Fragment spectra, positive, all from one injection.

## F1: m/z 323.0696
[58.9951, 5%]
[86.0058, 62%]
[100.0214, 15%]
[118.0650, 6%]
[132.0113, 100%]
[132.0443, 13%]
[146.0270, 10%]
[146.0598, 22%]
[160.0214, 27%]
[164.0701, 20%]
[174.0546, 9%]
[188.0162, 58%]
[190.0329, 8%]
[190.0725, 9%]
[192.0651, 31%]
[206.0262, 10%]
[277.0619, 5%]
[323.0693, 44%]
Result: The ion is C14H15N2O5S+. Class: Carboxylic acids and derivatives. RT 181 s.
Annotated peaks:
- 58.9951 C2H3S+
- 86.0058 C3H4NS+
- 100.0214 C4H6NS+
- 118.0650 C8H8N+
- 132.0113 C4H6NO2S+
- 132.0443 C8H6NO+
- 146.0270 C5H8NO2S+
- 146.0598 C9H8NO+
- 160.0214 C9H6NS+
- 164.0701 C9H10NO2+
- 174.0546 C10H8NO2+
- 188.0162 C10H6NOS+
- 192.0651 C10H10NO3+
- 206.0262 C10H8NO2S+
- 323.0693 precursor

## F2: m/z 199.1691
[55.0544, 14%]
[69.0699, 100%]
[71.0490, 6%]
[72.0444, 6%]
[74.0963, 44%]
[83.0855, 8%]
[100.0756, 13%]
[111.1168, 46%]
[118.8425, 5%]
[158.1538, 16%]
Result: Likely formula C12H22O2 ([M+H]+, ion C12H23O2+). RT 409 s.
Annotated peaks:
- 55.0544 C4H7+
- 69.0699 C5H9+
- 71.0490 C4H7O+
- 83.0855 C6H11+
- 111.1168 C8H15+

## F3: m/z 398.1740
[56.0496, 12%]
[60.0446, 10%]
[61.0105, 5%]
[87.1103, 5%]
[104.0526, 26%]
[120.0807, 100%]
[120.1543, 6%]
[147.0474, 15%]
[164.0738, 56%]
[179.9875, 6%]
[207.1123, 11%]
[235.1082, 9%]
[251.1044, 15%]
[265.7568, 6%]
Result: Likely formula C18H27N3O5S ([M+H]+, ion C18H28N3O5S+). Class: Carboxylic acids and derivatives. RT 258 s.
Annotated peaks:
- 56.0496 C3H6N+
- 60.0446 C2H6NO+
- 61.0105 C2H5S+
- 104.0526 C4H10NS+
- 120.0807 C8H10N+
- 147.0474 C6H11O2S+
- 164.0738 C6H14NO2S+
- 207.1123 C11H15N2O2+
- 235.1082 C12H15N2O3+
- 251.1044 C15H13N3O+•
Candidates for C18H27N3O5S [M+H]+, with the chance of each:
- COC(=O)C(CCSC)NC(=O)C(CO)NC(=O)C(N)Cc1ccccc1 (in silico) 23%
- other 77%

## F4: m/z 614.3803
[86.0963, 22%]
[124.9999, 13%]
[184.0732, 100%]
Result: PC 24:4, C32H56NO8P, [M+H]+; phosphatidylcholine by its class-specific fragments. Sum composition; the individual chains are not resolved. RT 477 s.
Annotated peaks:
- 86.0963 C5H12N+
- 124.9999 C2H6O4P+
- 184.0732 C5H15NO4P+

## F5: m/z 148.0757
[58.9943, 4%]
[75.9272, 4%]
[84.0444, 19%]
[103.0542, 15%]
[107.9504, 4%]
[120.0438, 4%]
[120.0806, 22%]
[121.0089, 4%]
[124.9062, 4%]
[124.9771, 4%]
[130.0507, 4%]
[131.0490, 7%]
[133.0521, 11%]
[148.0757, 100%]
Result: Likely formula C9H9NO ([M+H]+, ion C9H10NO+). RT 181 s.
Annotated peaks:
- 84.0444 C4H6NO+
- 103.0542 C8H7+
- 120.0438 C7H6NO+
- 120.0806 C8H10N+
- 131.0490 C9H7O+
- 133.0521 C8H7NO+•
- 148.0757 precursor
Candidates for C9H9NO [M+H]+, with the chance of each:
- 3-methyl-2-oxindole, CC1C(O)=Nc2ccccc21 11%
- other 89%

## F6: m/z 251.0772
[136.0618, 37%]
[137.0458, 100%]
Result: The ion is C10H11N4O4+. Another ion of the same compound would help confirm this. RT 82 s.
Annotated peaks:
- 137.0458 C5H5N4O+

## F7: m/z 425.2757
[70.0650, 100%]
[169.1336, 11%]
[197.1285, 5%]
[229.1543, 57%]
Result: Likely formula C21H36N4O5 ([M+H]+, ion C21H37N4O5+). RT 242 s.
Annotated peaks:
- 70.0650 C4H8N+
- 169.1336 C9H17N2O+
- 197.1285 C10H17N2O2+
- 229.1543 C11H21N2O3+
Candidates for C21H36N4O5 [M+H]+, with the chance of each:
- CCC(C)C(NC(=O)C1CCCN1C(=O)C(NC(=O)C1CCCN1)C(C)C)C(=O)O (in silico) 10%
- CC(C)CC(NC(=O)C1CCCN1C(=O)C(NC(=O)C1CCCN1)C(C)C)C(=O)O (in silico) 3%
- other 87%

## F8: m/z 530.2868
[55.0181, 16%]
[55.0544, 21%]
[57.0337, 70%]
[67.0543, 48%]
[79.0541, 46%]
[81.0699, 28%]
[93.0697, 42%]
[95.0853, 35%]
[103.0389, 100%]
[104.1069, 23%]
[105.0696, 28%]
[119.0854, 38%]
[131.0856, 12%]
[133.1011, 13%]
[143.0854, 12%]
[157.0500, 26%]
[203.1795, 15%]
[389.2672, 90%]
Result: The ion is C26H45NO8P+. Class: Glycerophospholipids. RT 449 s.
Annotated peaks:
- 55.0181 C3H3O+
- 55.0544 C4H7+
- 57.0337 C3H5O+
- 67.0543 C5H7+
- 79.0541 C6H7+
- 81.0699 C6H9+
- 93.0697 C7H9+
- 95.0853 C7H11+
- 103.0389 C4H7O3+
- 104.1069 C5H14NO+
- 105.0696 C8H9+
- 119.0854 C9H11+
- 131.0856 C10H11+
- 133.1011 C10H13+
- 143.0854 C11H11+
- 157.0500 C7H9O4+
- 203.1795 C15H23+
- 389.2672 C24H37O4+

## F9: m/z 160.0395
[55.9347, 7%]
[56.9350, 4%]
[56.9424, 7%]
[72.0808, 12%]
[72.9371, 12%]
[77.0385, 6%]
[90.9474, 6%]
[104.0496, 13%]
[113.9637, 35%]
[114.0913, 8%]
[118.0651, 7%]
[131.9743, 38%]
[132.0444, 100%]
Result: The ion is C9H6NO2+. May be an in-source fragment. RT 194 s.
Annotated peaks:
- 77.0385 C6H5+
- 104.0496 C7H6N+
- 132.0444 C8H6NO+

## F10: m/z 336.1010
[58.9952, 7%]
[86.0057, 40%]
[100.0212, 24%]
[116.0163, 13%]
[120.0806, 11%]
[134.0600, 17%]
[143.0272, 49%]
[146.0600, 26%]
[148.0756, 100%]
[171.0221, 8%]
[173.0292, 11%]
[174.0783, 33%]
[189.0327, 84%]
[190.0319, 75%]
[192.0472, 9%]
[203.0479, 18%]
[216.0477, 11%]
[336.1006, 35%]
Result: Likely formula C15H17N3O4S ([M+H]+, ion C15H18N3O4S+). Class: Carboxylic acids and derivatives. RT 204 s.
Annotated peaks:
- 58.9952 C2H3S+
- 86.0057 C3H4NS+
- 100.0212 C4H6NS+
- 116.0163 C4H6NOS+
- 120.0806 C8H10N+
- 134.0600 C8H8NO+
- 143.0272 C5H7N2OS+
- 146.0600 C9H8NO+
- 148.0756 C9H10NO+
- 173.0292 C10H7NS+•
- 174.0783 C10H10N2O+•
- 190.0319 C10H8NOS+
- 192.0472 C10H10NOS+
- 203.0479 C7H11N2O3S+
- 216.0477 C12H10NOS+
- 336.1006 precursor
Candidates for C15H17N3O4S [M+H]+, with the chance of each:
- O=C(O)CNC(=O)C1CSC(Cc2c[nH]c3ccc(O)cc23)N1 (in silico) 23%
- other 77%

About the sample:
Source: Mus musculus
Mass spectrometer: Q Exactive
Sample: material: feces; genotype: Baat knockout; extract: 70% methanol
Dataset: BAAT knockout mouse metabolome
MassIVE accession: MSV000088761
